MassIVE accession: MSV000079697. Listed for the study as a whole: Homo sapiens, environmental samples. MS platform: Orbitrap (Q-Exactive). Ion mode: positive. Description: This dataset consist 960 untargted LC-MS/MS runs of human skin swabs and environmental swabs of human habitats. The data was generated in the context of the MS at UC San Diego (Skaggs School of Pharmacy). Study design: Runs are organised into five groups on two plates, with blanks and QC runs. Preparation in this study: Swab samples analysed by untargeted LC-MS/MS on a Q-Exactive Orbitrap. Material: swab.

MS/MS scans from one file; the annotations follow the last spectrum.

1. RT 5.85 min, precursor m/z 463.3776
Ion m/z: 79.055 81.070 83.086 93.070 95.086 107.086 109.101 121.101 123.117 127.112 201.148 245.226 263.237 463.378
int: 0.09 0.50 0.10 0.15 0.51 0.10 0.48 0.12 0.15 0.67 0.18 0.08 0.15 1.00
ion: [C6H7+] [C6H9+] [C6H11+] [C7H9+] [C7H11+] [C8H11+] [C8H13+] [C9H13+] [C9H15+] [C8H15O+] [C11H21O3+] [C18H29+] [C18H31O+] [C29H51O4+ precursor]
2. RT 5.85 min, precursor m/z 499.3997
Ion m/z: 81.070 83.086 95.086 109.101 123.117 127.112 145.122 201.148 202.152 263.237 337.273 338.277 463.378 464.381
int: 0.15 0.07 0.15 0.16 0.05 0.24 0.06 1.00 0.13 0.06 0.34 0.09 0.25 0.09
ion: [C6H9+] [C6H11+] [C7H11+] [C8H13+] [C9H15+] [C8H15O+] [C8H17O2+] [C11H21O3+] - [C18H31O+] [C21H37O3+ (loss of C8H18O3)] - [C29H51O4+ (loss of 2 H2O)] -
3. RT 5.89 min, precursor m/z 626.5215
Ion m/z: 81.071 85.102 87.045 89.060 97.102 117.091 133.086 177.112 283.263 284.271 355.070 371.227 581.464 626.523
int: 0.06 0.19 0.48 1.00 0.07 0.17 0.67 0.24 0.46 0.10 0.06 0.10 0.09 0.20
ion: [C6H9+] [C6H13+] [C4H7O2+] - [C7H13+] [C6H13O2+] - - [C18H35O2+] - - [C16H35O9+] [C31H65O9+ (loss of C2H7N)] [C33H72NO9+ precursor]
4. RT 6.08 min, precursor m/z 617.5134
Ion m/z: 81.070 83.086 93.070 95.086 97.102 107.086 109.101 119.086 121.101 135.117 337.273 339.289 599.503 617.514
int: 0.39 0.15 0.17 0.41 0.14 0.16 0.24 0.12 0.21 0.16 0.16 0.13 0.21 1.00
ion: [C6H9+] [C6H11+] [C7H9+] [C7H11+] [C7H13+] [C8H11+] [C8H13+] [C9H11+] [C9H13+] [C10H15+] [C21H37O3+] [C21H39O3+] [C39H67O4+ (loss of H2O)] [C39H69O5+ precursor]

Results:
1 (463.3776): Tentative composition C29H51O4+.
2 (499.3997): Tentative composition C29H55O6+.
3 (626.5215): C33H72NO9+; most likely C33H68O9 as [M+NH4]+. No structure assigned. Likely class: Organooxygen compounds.
Chance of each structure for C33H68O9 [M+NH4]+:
- 0.44 CCCCCCCCCCCCCCCCCOCCOCCOCCOCCOCCOCCOCCOCCO
- 0.03 CCCCCCCCCCCCCCCOCCOCCOCCOCCOCCOCCOCCOCCOCC
- 0.53 other
4 (617.5134): Tentative composition C39H69O5+.
